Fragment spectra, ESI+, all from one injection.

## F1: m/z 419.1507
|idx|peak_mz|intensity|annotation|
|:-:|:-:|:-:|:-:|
|1|70.066|5|C4H8N+|
|2|74.060|3||
|3|88.076|5|C4H10NO+|
|4|98.061|2||
|5|102.056|2||
|6|123.011|4||
|7|146.060|4||
|8|163.050|2||
|9|183.076|6|C8H11N2O3+|
|10|204.123|4|C9H18NO4+|
|11|210.079|100|C7H16NO4S+|
|12|211.083|13||
|13|212.074|80|C10H14NO2S+|
|14|221.074|2||
|15|226.083|5||
|16|326.080|4||
|17|344.091|5||
|18|371.101|3||
Which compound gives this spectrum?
The ion is C14H31N2O8S2+. Likely class: Oxazinanes. Elutes at 1.7 min.

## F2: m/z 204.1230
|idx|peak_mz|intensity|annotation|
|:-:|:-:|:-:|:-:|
|1|71.050|100|C4H7O+|
|2|72.081|45|C4H10N+|
|3|73.085|40||
|4|90.055|80|C3H8NO2+|
|5|99.044|51|C5H7O2+|
|6|100.048|21||
|7|100.076|25|C5H10NO+|
|8|101.049|26||
|9|118.086|35|C5H12NO2+ (loss of C4H6O2)|
|10|119.090|50||
|11|128.071|30|C6H10NO2+ (loss of C3H8O2)|
|12|142.086|18|C7H12NO2+ (loss of C2H6O2)|
|13|146.070|22||
|14|146.081|51|C6H12NO3+ (loss of C3H6O)|
|15|147.054|35||
|16|160.097|27|C7H14NO3+ (loss of C2H4O)|
|17|160.116|57||
|18|188.092|29|C8H14NO4+ (loss of CH4)|
Best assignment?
The ion is C9H18NO4+. Elutes at 1.7 min.

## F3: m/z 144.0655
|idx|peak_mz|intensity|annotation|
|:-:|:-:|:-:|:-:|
|1|72.045|18|C3H6NO+ (loss of C3H4O2)|
|2|74.061|36|C3H8NO+ (loss of C3H2O2)|
|3|81.034|25|C5H5O+ (loss of CH5NO2)|
|4|82.066|28|C5H8N+ (loss of CH2O3)|
|5|83.050|20|C5H7O+ (loss of CH3NO2)|
|6|84.045|18|C4H6NO+ (loss of C2H4O2)|
|7|84.081|100||
|8|86.061|41|C4H8NO+ (loss of C2H2O2)|
|9|100.022|30||
|10|100.040|38|C4H6NO2+ (loss of C2H4O)|
|11|100.076|32|C5H10NO+ (loss of CO2)|
|12|104.071|16||
|13|110.060|32||
|14|111.044|19||
|15|116.006|23||
|16|128.071|47||
|17|129.066|15||
|18|129.102|19||
Annotation?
The ion is C6H10NO3+. Elutes at 1.7 min.

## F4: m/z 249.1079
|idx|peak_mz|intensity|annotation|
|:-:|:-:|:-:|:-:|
|1|70.066|43|C4H8N+|
|2|74.061|18|C3H8NO+|
|3|84.045|16|C4H6NO+|
|4|86.061|9|C4H8NO+|
|5|88.040|9|C3H6NO2+|
|6|90.055|15|C3H8NO2+|
|7|98.060|100|C5H8NO+|
|8|102.055|16|C4H8NO2+|
|9|114.055|59|C5H8NO2+|
|10|120.066|22|C4H10NO3+|
|11|158.081|19|C7H12NO3+ (loss of C2H5NO3)|
|12|171.076|6|C7H11N2O3+ (loss of C2H6O3)|
|13|185.092|6|C8H13N2O3+ (loss of CH2O2 + H2O)|
|14|189.087|11|C7H13N2O4+ (loss of C2H4O2)|
|15|203.103|12|C8H15N2O4+ (loss of CH2O2)|
|16|231.097|15|C9H15N2O5+ (loss of H2O)|
|17|232.101|9||
|18|249.108|27|C9H17N2O6+ precursor|
Annotation?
C9H17N2O6+; most likely C9H16N2O6 as [M+H]+. No structure assigned. Likely class: Carboxylic acids and derivatives. Elutes at 1.7 min.

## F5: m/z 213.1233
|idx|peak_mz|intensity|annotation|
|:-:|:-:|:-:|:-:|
|1|70.066|100|C4H8N+|
|2|72.081|4||
|3|84.045|3||
|4|84.081|2||
|5|86.060|2||
|6|86.097|15|C5H12N+|
|7|109.076|5|C6H9N2+|
|8|127.087|3||
|9|130.050|5|C5H8NO3+ (loss of C5H9N)|
|10|137.071|4||
|11|144.076|1||
|12|152.070|3||
|13|155.081|2||
|14|169.097|1||
|15|169.133|3||
|16|179.130|2||
|17|183.076|5|C8H11N2O3+ (loss of C2H6)|
|18|197.141|9||
Annotation?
C10H17N2O3+; most likely C10H16N2O3 as [M+H]+. No structure assigned. Likely class: Carboxylic acids and derivatives. Elutes at 1.7 min.
Structure candidates for C10H16N2O3 [M+H]+, most likely first: Pro-Pro, O=C(O)C1CCCN1C(=O)C1CCCN1, p=46%; none of these, p=54%

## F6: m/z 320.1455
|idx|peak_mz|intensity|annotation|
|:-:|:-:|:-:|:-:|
|1|70.066|13|C4H8N+|
|2|72.081|36|C4H10N+|
|3|74.061|22|C3H8NO+|
|4|84.045|9|C4H6NO+|
|5|86.097|5|C5H12N+|
|6|101.071|17|C4H9N2O+|
|7|110.071|5|C5H8N3+|
|8|116.071|5|C5H10NO2+|
|9|120.066|6|C4H10NO3+|
|10|128.107|12|C7H14NO+|
|11|129.102|6|C6H13N2O+|
|12|159.113|13|C7H15N2O2+|
|13|173.093|7|C7H13N2O3+|
|14|173.128|100|C8H17N2O2+|
|15|187.108|9|C8H15N2O3+|
|16|191.103|5|C7H15N2O4+|
|17|201.123|32|C9H17N2O3+|
|18|302.170|5||
Which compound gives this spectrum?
C12H22N3O7+; most likely C12H21N3O7 as [M+H]+. No structure assigned. Elutes at 1.8 min.

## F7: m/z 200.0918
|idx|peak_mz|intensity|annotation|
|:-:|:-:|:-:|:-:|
|1|70.066|85|C4H8N+|
|2|72.081|33|C4H10N+|
|3|84.045|14|C4H6NO+|
|4|84.081|29|C5H10N+|
|5|86.097|59|C5H12N+|
|6|96.045|25|C5H6NO+|
|7|102.055|14|C4H8NO2+ (loss of C5H6O2)|
|8|110.060|10|C6H8NO+ (loss of C3H6O3)|
|9|112.076|18|C6H10NO+ (loss of C3H4O3)|
|10|113.071|11||
|11|114.055|100|C5H8NO2+ (loss of C4H6O2)|
|12|138.091|21|C8H12NO+ (loss of CH2O3)|
|13|141.102|12||
|14|142.050|12|C6H8NO3+ (loss of C3H6O)|
|15|142.086|12|C7H12NO2+ (loss of C2H2O2)|
|16|156.066|15|C7H10NO3+ (loss of C2H4O)|
|17|156.102|21|C8H14NO2+ (loss of CO2)|
|18|173.128|24||
What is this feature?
The ion is C9H14NO4+. Elutes at 1.8 min.

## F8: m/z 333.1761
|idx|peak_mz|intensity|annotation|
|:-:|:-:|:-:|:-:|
|1|70.066|16|C4H8N+|
|2|72.081|100|C4H10N+|
|3|84.045|12|C4H6NO+|
|4|84.081|11|C5H10N+|
|5|86.097|31|C5H12N+|
|6|87.056|9|C3H7N2O+|
|7|105.066|31|C3H9N2O2+|
|8|124.087|8|C6H10N3+|
|9|129.102|11|C6H13N2O+|
|10|130.050|7|C5H8NO3+|
|11|133.061|10|C4H9N2O3+|
|12|145.061|8|C5H9N2O3+|
|13|173.128|23|C8H17N2O2+|
|14|181.061|9|C8H9N2O3+|
|15|216.098|27|C8H14N3O4+|
|16|244.129|10|C10H18N3O4+ (loss of C3H7NO2)|
|17|274.092|9||
|18|301.151|10|C12H21N4O5+ (loss of CH4O)|
Annotation?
C13H25N4O6+; most likely C13H24N4O6 as [M+H]+. No structure assigned. Elutes at 1.8 min.

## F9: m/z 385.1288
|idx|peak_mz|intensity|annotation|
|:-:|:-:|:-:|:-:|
|1|70.066|3||
|2|88.022|33|C3H6NS+|
|3|97.029|2|C5H5O2+|
|4|99.044|1|C5H7O2+|
|5|110.072|2||
|6|134.027|76|C4H8NO2S+ (*SCCC(N)C(=O)O)|
|7|136.062|100|C5H6N5+ protonated adenine|
|8|210.080|1||
|9|250.074|9|C9H16NO5S+ (*C1OC(CSCCC(N)C(=O)O)C(O)C1O)|
|10|385.127|2|C14H21N6O5S+ precursor|
Annotation?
S-adenosylhomocysteine, C14H20N6O5S, [M+H]+, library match (level 2). SMILES Nc1ncnc2c1ncn2C1OC(CSCCC(N)C(=O)O)C(O)C1O Isomers are not excluded. Compound class: 5-deoxyribonucleosides. Elutes at 1.8 min.

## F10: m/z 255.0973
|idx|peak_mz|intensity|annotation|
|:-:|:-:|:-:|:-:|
|1|70.066|6|C4H8N+|
|2|84.081|11|C5H10N+|
|3|110.072|26||
|4|121.040|6|C6H5N2O+|
|5|139.050|20|C6H7N2O2+|
|6|145.076|26|C9H9N2+|
|7|146.096|11|C10H12N+|
|8|156.077|5||
|9|173.071|15|C10H9N2O+ (loss of CH6O4)|
|10|191.082|22|C10H11N2O2+ (loss of CH2O2 + H2O)|
|11|192.102|12||
|12|209.091|6|C10H13N2O3+ (loss of CH2O2)|
|13|210.080|9||
|14|219.076|29|C11H11N2O3+ (loss of 2 H2O)|
|15|219.111|9||
|16|237.087|100|C11H13N2O4+ (loss of H2O)|
|17|237.121|14||
|18|255.098|68|C11H15N2O5+ precursor|
What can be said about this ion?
The ion is C11H15N2O5+. Elutes at 1.8 min.

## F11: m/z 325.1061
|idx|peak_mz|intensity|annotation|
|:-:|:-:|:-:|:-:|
|1|74.006|15|C2H4NS+|
|2|87.045|21|C4H7O2+|
|3|101.006|12|C4H5OS+|
|4|115.039|8|C5H7O3+|
|5|118.032|10|C4H8NOS+|
|6|120.012|11|C3H6NO2S+|
|7|132.066|15|C5H10NO3+|
|8|144.048|9|C6H10NOS+|
|9|147.011|57|C5H7O3S+|
|10|164.037|12|C5H10NO3S+|
|11|172.043|9|C7H10NO2S+|
|12|190.053|58|C7H12NO3S+|
|13|204.087|37|C8H14NO5+|
|14|210.079|7|C7H16NO4S+|
|15|219.032|23|C8H11O5S+|
|16|236.059|100|C8H14NO5S+ (loss of C3H7NO2)|
|17|262.074|44|C10H16NO5S+ (loss of CH5NO2)|
|18|325.106|54|C11H21N2O7S+ precursor|
Annotation?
C11H21N2O7S+; most likely C11H20N2O7S as [M+H]+. No structure assigned. Likely class: Carboxylic acids and derivatives. Elutes at 1.9 min.

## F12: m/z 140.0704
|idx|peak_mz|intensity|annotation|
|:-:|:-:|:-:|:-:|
|1|70.066|3||
|2|80.050|15|C5H6N+ (loss of C2H4O2)|
|3|81.034|2||
|4|84.045|2||
|5|94.029|2||
|6|94.066|15|C6H8N+ (loss of CH2O2)|
|7|96.045|12|C5H6NO+ (loss of C2H4O)|
|8|98.060|6|C5H8NO+ (loss of C2H2O)|
|9|108.045|41|C6H6NO+ (loss of CH4O)|
|10|110.060|2||
|11|112.040|6|C5H6NO2+ (loss of C2H4)|
|12|112.076|6|C6H10NO+ (loss of CO)|
|13|116.965|2||
|14|122.060|13|C7H8NO+ (loss of H2O)|
|15|123.055|2||
|16|126.055|100|C6H8NO2+ (loss of CH2)|
|17|138.055|3||
|18|140.070|30|C7H10NO2+ precursor|
What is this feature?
C7H10NO2+; most likely C7H9NO2 as [M+H]+. No structure assigned. Elutes at 1.9 min.

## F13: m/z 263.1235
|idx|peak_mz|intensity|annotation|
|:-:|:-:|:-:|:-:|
|1|70.066|100|C4H8N+|
|2|74.061|4||
|3|82.066|6|C5H8N+|
|4|86.061|73|C4H8NO+|
|5|88.040|10|C3H6NO2+|
|6|96.045|2||
|7|98.060|27|C5H8NO+|
|8|112.076|58|C6H10NO+|
|9|114.055|22|C5H8NO2+|
|10|116.071|20|C5H10NO2+|
|11|128.071|57|C6H10NO2+|
|12|144.066|6|C6H10NO3+|
|13|158.081|27|C7H12NO3+|
|14|185.092|5|C8H13N2O3+ (loss of C2H6O3)|
|15|203.103|12|C8H15N2O4+ (loss of C2H4O2)|
|16|217.118|17|C9H17N2O4+ (loss of CH2O2)|
|17|245.113|9|C10H17N2O5+ (loss of H2O)|
|18|263.124|54|C10H19N2O6+ precursor|
What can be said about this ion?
C10H19N2O6+; most likely C10H18N2O6 as [M+H]+. No structure assigned. Likely class: Carboxylic acids and derivatives. Elutes at 1.9 min.

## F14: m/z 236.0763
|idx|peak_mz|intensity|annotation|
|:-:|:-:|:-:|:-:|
|1|82.029|5|C4H4NO+|
|2|84.045|19|C4H6NO+|
|3|86.061|11|C4H8NO+|
|4|96.045|5|C5H6NO+|
|5|100.040|28|C4H6NO2+|
|6|112.040|40|C5H6NO2+|
|7|126.055|19|C6H8NO2+|
|8|128.034|7|C5H6NO3+|
|9|130.050|100|C5H8NO3+|
|10|138.055|18|C7H8NO2+ (loss of CH6O5)|
|11|144.065|11|C6H10NO3+ (loss of C2H4O4)|
|12|154.050|12|C7H8NO3+ (loss of CH6O4)|
|13|158.045|59|C6H8NO4+ (loss of C2H6O3)|
|14|176.055|78|C6H10NO5+ (loss of C2H4O2)|
|15|186.076|6||
|16|190.071|42|C7H12NO5+ (loss of CH2O2)|
|17|200.055|31|C8H10NO5+ (loss of 2 H2O)|
|18|236.076|54|C8H14NO7+ precursor|
What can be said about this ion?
C8H14NO7+; most likely C8H13NO7 as [M+H]+. No structure assigned. Likely class: Carboxylic acids and derivatives. Elutes at 1.9 min.
Structure candidates for C8H13NO7 [M+H]+, most likely first: 2-[(1-carboxy-2-hydroxypropyl)amino]butanedioic acid, CC(O)C(NC(CC(=O)O)C(=O)O)C(=O)O, p=33%; O=C(O)CC(NC(CCO)C(=O)O)C(=O)O (in silico), p=4%; O=C(O)CC(NCCC(O)C(=O)O)C(=O)O (in silico), p=3%; none of these, p=60%

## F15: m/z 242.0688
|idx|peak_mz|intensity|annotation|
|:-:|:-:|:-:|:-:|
|1|70.066|1||
|2|84.081|5|C5H10N+|
|3|86.061|1||
|4|103.039|1||
|5|110.035|1||
|6|122.027|2||
|7|123.011|16|C3H7O3S+|
|8|126.066|3||
|9|128.045|3||
|10|135.064|2||
|11|140.037|1||
|12|141.021|2||
|13|152.071|2||
|14|153.074|5||
|15|166.053|88|C5H12NO3S+ (loss of C2H4O3)|
|16|196.064|5|C6H14NO4S+ (loss of CH2O2)|
|17|242.069|100|C7H16NO6S+ precursor|
Which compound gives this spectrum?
C7H16NO6S+; most likely C7H15NO6S as [M+H]+. No structure assigned. Likely class: Organic sulfonic acids and derivatives. Elutes at 1.9 min.

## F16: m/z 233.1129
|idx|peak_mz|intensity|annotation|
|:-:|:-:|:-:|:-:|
|1|72.081|100|C4H10N+|
|2|82.066|5|C5H8N+|
|3|86.097|20|C5H12N+|
|4|88.040|64|C3H6NO2+|
|5|98.024|6|C4H4NO2+|
|6|99.092|9|C5H11N2+|
|7|110.024|10|C5H4NO2+|
|8|118.086|66|C5H12NO2+|
|9|127.087|39|C6H11N2O+|
|10|142.086|17|C7H12NO2+ (loss of C2H5NO3)|
|11|152.071|53|C8H10NO2+ (loss of CH7NO3)|
|12|169.097|11|C8H13N2O2+ (loss of CH2O2 + H2O)|
|13|170.081|8|C8H12NO3+ (loss of CH5NO2)|
|14|173.092|21|C7H13N2O3+ (loss of C2H4O2)|
|15|187.108|70|C8H15N2O3+ (loss of CH2O2)|
|16|198.076|30|C9H12NO4+ (loss of H2O + NH3)|
|17|215.103|10|C9H15N2O4+ (loss of H2O)|
|18|233.113|17|C9H17N2O5+ precursor|
What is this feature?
C9H17N2O5+; most likely C9H16N2O5 as [M+H]+. No structure assigned. Likely class: Carboxylic acids and derivatives. Elutes at 1.9 min.

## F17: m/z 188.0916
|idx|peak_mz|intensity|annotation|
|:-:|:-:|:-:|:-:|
|1|71.050|27|C4H7O+|
|2|72.045|6|C3H6NO+|
|3|82.066|3||
|4|90.055|13|C3H8NO2+ (loss of C5H6O2)|
|5|96.081|2||
|6|100.076|7|C5H10NO+ (loss of C3H4O3)|
|7|110.060|1||
|8|124.076|4|C7H10NO+ (loss of CH2O2 + H2O)|
|9|128.071|100|C6H10NO2+ (loss of C2H4O2)|
|10|142.086|7|C7H12NO2+ (loss of CH2O2)|
|11|152.071|1||
|12|160.097|4|C7H14NO3+ (loss of CO)|
|13|170.081|7|C8H12NO3+ (loss of H2O)|
|14|188.092|17|C8H14NO4+ precursor|
What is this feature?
C8H14NO4+; most likely C8H13NO4 as [M+H]+. No structure assigned. Elutes at 1.9 min.

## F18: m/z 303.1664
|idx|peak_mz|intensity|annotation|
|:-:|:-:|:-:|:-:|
|1|70.066|87|C4H8N+|
|2|71.069|26||
|3|72.081|43|C4H10N+|
|4|84.081|20|C5H10N+|
|5|86.097|75|C5H12N+|
|6|87.056|34|C3H7N2O+|
|7|114.055|30|C5H8NO2+|
|8|133.061|100|C4H9N2O3+|
|9|141.066|25|C6H9N2O2+|
|10|143.118|82|C7H15N2O+|
|11|158.092|14|C6H12N3O2+|
|12|169.061|23|C7H9N2O3+|
|13|171.113|16|C8H15N2O2+|
|14|186.087|41|C7H12N3O3+|
|15|203.103|24|C8H15N2O4+|
|16|204.106|45||
|17|240.134|18|C11H18N3O3+ (loss of CH5NO2)|
|18|257.113|17||
What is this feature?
C12H23N4O5+; most likely C12H22N4O5 as [M+H]+. No structure assigned. Elutes at 1.9 min.

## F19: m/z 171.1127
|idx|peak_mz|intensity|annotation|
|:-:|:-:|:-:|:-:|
|1|70.066|100|C4H8N+|
|2|72.081|6|C4H10N+ (loss of C4H5NO2)|
|3|84.045|13|C4H6NO+ (loss of C4H9NO)|
|4|84.081|7|C5H10N+ (loss of C3H5NO2)|
|5|86.061|47|C4H8NO+ (loss of C4H7NO)|
|6|86.097|81|C5H12N+ (loss of C3H3NO2)|
|7|101.071|5|C4H9N2O+ (loss of C4H6O)|
|8|102.055|13|C4H8NO2+ (loss of C4H7N)|
|9|110.060|5|C6H8NO+ (loss of C2H7NO)|
|10|114.055|22|C5H8NO2+ (loss of C3H7N)|
|11|127.050|10|C5H7N2O2+ (loss of C3H8)|
|12|127.087|6|C6H11N2O+ (loss of C2H4O)|
|13|128.071|7|C6H10NO2+ (loss of C2H5N)|
|14|128.107|6|C7H14NO+ (loss of HNCO)|
|15|130.050|7||
|16|131.082|23|C5H11N2O2+ (loss of C3H4)|
|17|132.102|14|C6H14NO2+ (loss of C2HN)|
|18|155.081|6|C7H11N2O2+ (loss of CH4)|
Annotation?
The ion is C8H15N2O2+. Elutes at 2.0 min.

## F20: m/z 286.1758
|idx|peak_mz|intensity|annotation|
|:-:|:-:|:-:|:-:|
|1|70.066|100|C4H8N+|
|2|72.081|7|C4H10N+|
|3|84.045|8|C4H6NO+|
|4|86.097|51|C5H12N+|
|5|112.087|13|C5H10N3+|
|6|115.087|7|C5H11N2O+|
|7|116.071|27|C5H10NO2+|
|8|130.097|7|C5H12N3O+|
|9|140.095|7||
|10|156.113|15|C7H14N3O+|
|11|158.092|19|C6H12N3O2+|
|12|175.119|86||
|13|187.108|15|C8H15N2O3+ (loss of C5H9NO)|
|14|210.051|12||
|15|228.062|22||
|16|229.155|7|C11H21N2O3+ (loss of C2H3NO)|
|17|242.113|8|C10H16N3O4+ (loss of C3H8)|
|18|271.176|21||
Annotation?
C13H24N3O4+; most likely C13H23N3O4 as [M+H]+. No structure assigned. Elutes at 2.0 min.

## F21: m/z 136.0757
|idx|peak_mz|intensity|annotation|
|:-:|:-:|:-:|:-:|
|1|91.055|100|C7H7+ (loss of CH3NO)|
|2|107.049|4||
|3|109.065|2||
|4|118.065|5|C8H8N+ (loss of H2O)|
|5|119.049|48|C8H7O+ (loss of NH3)|
|6|136.076|52|C8H10NO+ precursor|
Identity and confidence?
The ion is C8H10NO+. Elutes at 2.0 min.

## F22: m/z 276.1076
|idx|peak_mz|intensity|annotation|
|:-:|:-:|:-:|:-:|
|1|81.034|2||
|2|84.045|8|C4H6NO+|
|3|86.097|7|C5H12N+|
|4|96.045|11|C5H6NO+|
|5|97.029|4|C5H5O2+|
|6|98.060|8|C5H8NO+|
|7|109.029|4|C6H5O2+|
|8|126.055|21|C6H8NO2+|
|9|127.039|2||
|10|138.055|100|C7H8NO2+|
|11|143.118|8||
|12|144.066|22|C6H10NO3+|
|13|168.065|17|C8H10NO3+|
|14|186.076|11|C8H12NO4+ (loss of C3H6O3)|
|15|212.128|2||
|16|230.139|5||
|17|258.133|4||
|18|276.108|4|C11H18NO7+ precursor|
Best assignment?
The ion is C11H18NO7+. Likely class: Organooxygen compounds. Elutes at 2.1 min.

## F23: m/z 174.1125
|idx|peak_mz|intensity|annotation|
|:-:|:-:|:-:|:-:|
|1|70.066|5|C4H8N+|
|2|71.050|2|C4H7O+|
|3|81.070|2|C6H9+ (loss of C2H7NO3)|
|4|84.045|3|C4H6NO+ (loss of C4H10O2)|
|5|84.081|4|C5H10N+ (loss of C3H6O3)|
|6|96.081|2|C6H10N+ (loss of C2H6O3)|
|7|98.097|23|C6H12N+ (loss of C2H4O3)|
|8|102.055|3|C4H8NO2+ (loss of C4H8O)|
|9|110.097|2|C7H12N+ (loss of CH2O2 + H2O)|
|10|111.056|2||
|11|112.112|8|C7H14N+ (loss of CH2O3)|
|12|114.055|3|C5H8NO2+ (loss of C3H8O)|
|13|128.071|1|C6H10NO2+ (loss of C2H6O)|
|14|128.107|4|C7H14NO+ (loss of CH2O2)|
|15|146.060|2||
|16|156.066|2||
|17|156.102|12|C8H14NO2+ (loss of H2O)|
|18|174.113|100|C8H16NO3+ precursor|
Annotation?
C8H16NO3+; most likely C8H15NO3 as [M+H]+. No structure assigned. Elutes at 2.1 min.

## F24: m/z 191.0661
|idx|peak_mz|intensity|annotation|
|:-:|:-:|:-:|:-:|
|1|70.066|7|C4H8N+|
|2|73.011|9||
|3|74.061|18|C3H8NO+|
|4|84.045|100|C4H6NO+|
|5|86.024|4||
|6|86.061|9|C4H8NO+|
|7|86.097|14||
|8|87.045|6|C4H7O2+|
|9|101.006|4||
|10|102.055|35|C4H8NO2+ (loss of C2H3NO3)|
|11|114.055|4|C5H8NO2+ (loss of CH3NO3)|
|12|119.016|26||
|13|128.071|10||
|14|130.050|65|C5H8NO3+ (loss of CH3NO2)|
|15|132.029|12|C4H6NO4+ (loss of C2H5NO)|
|16|145.061|10|C5H9N2O3+ (loss of CH2O2)|
|17|148.061|18|C5H10NO4+ (loss of HNCO)|
|18|149.071|4||
Which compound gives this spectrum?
C6H11N2O5+; most likely C6H10N2O5 as [M+H]+. No structure assigned. Likely class: Carboxylic acids and derivatives. Elutes at 2.2 min.
Structure candidates for C6H10N2O5 [M+H]+, most likely first: N-carbamyl-glutamine, NC(=O)NC(CCC(=O)O)C(=O)O, p=43%; 2-amino-5-carbamoyloxy-5-oxopentanoic acid, NC(=O)OC(=O)CCC(N)C(=O)O, p=4%; none of these, p=53%

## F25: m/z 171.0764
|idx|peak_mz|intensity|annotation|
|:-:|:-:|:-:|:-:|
|1|70.066|85|C4H8N+|
|2|72.081|5|C4H10N+ (loss of C3HNO3)|
|3|74.061|5|C3H8NO+ (loss of C4H3NO2)|
|4|84.045|100|C4H6NO+ (loss of C3H5NO2)|
|5|84.081|6|C5H10N+ (loss of C2HNO3)|
|6|85.040|4|C3H5N2O+ (loss of C4H6O2)|
|7|86.061|8|C4H8NO+ (loss of C3H3NO2)|
|8|86.097|28||
|9|101.071|5|C4H9N2O+ (loss of C3H2O2)|
|10|102.055|19|C4H8NO2+ (loss of C3H3NO)|
|11|114.055|6|C5H8NO2+ (loss of C2H3NO)|
|12|116.071|5|C5H10NO2+ (loss of C2HNO)|
|13|127.050|10|C5H7N2O2+ (loss of C2H4O)|
|14|128.107|6||
|15|130.050|65|C5H8NO3+ (loss of C2H3N)|
|16|131.081|6||
|17|145.061|4|C5H9N2O3+ (loss of C2H2)|
|18|155.081|5||
What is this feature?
The ion is C7H11N2O3+. Elutes at 2.2 min.

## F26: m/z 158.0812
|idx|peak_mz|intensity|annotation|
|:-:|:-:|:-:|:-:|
|1|70.066|3||
|2|73.029|19|C3H5O2+ (loss of C4H7NO)|
|3|84.045|3||
|4|86.061|100|C4H8NO+ (loss of C3H4O2)|
|5|86.097|1||
|6|88.040|1||
|7|94.066|1||
|8|96.045|2||
|9|98.060|7|C5H8NO+ (loss of C2H4O2)|
|10|102.055|1||
|11|112.040|11|C5H6NO2+ (loss of C2H6O)|
|12|112.076|4|C6H10NO+ (loss of CH2O2)|
|13|112.112|3||
|14|114.055|2||
|15|116.071|5|C5H10NO2+ (loss of C2H2O)|
|16|122.060|2||
|17|140.071|33|C7H10NO2+ (loss of H2O)|
|18|158.081|26|C7H12NO3+ precursor|
Best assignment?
The ion is C7H12NO3+. Elutes at 2.2 min.

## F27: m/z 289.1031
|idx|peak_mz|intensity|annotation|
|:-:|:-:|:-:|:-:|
|1|70.066|26|C4H8N+|
|2|74.024|10|C2H4NO2+|
|3|80.050|22|C5H6N+|
|4|82.066|24|C5H8N+|
|5|84.081|12|C5H10N+|
|6|100.040|10|C4H6NO2+|
|7|101.024|10|C4H5O3+|
|8|108.045|17|C6H6NO+|
|9|126.055|100|C6H8NO2+|
|10|128.071|23|C6H10NO2+|
|11|142.086|10|C7H12NO2+|
|12|171.076|22|C7H11N2O3+|
|13|189.087|13|C7H13N2O4+|
|14|230.102|20|C10H16NO5+ (loss of CHNO2)|
|15|253.082|11|C11H13N2O5+ (loss of 2 H2O)|
|16|271.093|11|C11H15N2O6+ (loss of H2O)|
|17|271.130|12||
|18|289.103|34|C11H17N2O7+ precursor|
Which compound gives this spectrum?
C11H17N2O7+; most likely C11H16N2O7 as [M+H]+. No structure assigned. Likely class: Carboxylic acids and derivatives. Elutes at 2.2 min.

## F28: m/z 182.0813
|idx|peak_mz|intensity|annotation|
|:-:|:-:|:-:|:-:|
|1|91.055|19|C7H7+ (loss of C2H5NO3)|
|2|95.050|8|C6H7O+ (loss of C3H5NO2)|
|3|97.076|1||
|4|98.080|1||
|5|103.055|1||
|6|119.049|34|C8H7O+ (loss of CH5NO2)|
|7|121.065|1||
|8|123.044|47|C7H7O2+ (loss of C2H5NO)|
|9|136.076|100|C8H10NO+ (loss of CH2O2)|
|10|139.098|3||
|11|140.102|8||
|12|147.044|19|C9H7O2+ (loss of H2O + NH3)|
|13|164.102|1||
|14|165.055|36|C9H9O3+ (loss of NH3)|
|15|182.081|4|C9H12NO3+ precursor|
What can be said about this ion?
Level 2: Tyrosine | C9H11NO3 | [M+H]+ | NC(Cc1ccc(O)cc1)C(=O)O A positional isomer or stereoisomer could give the same spectrum. (Organic acids and derivatives / Carboxylic acids and derivatives). Elutes at 2.2 min.

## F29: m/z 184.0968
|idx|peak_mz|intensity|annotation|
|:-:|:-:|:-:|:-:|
|1|70.066|10|C4H8N+|
|2|80.050|6|C5H6N+|
|3|84.045|16|C4H6NO+|
|4|85.029|5|C4H5O2+ (loss of C5H9NO)|
|5|96.045|19|C5H6NO+ (loss of C4H8O2)|
|6|97.029|8|C5H5O2+ (loss of C4H9NO)|
|7|98.060|27|C5H8NO+ (loss of C4H6O2)|
|8|101.071|10||
|9|109.029|6|C6H5O2+ (loss of C3H9NO)|
|10|114.055|11|C5H8NO2+ (loss of C4H6O)|
|11|115.050|40||
|12|126.055|70|C6H8NO2+ (loss of C3H6O)|
|13|127.050|5||
|14|138.055|100|C7H8NO2+ (loss of C2H6O)|
|15|140.071|7|C7H10NO2+ (loss of C2H4O)|
|16|144.066|42|C6H10NO3+ (loss of C3H4)|
|17|144.077|48||
|18|168.065|20|C8H10NO3+ (loss of CH4)|
Identity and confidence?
The ion is C9H14NO3+. Elutes at 2.3 min.

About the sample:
Species: Streptomyces clavuligerus
Acquired on: Q Exactive
Extract: methanol
Genotype: nocE overexpression
Data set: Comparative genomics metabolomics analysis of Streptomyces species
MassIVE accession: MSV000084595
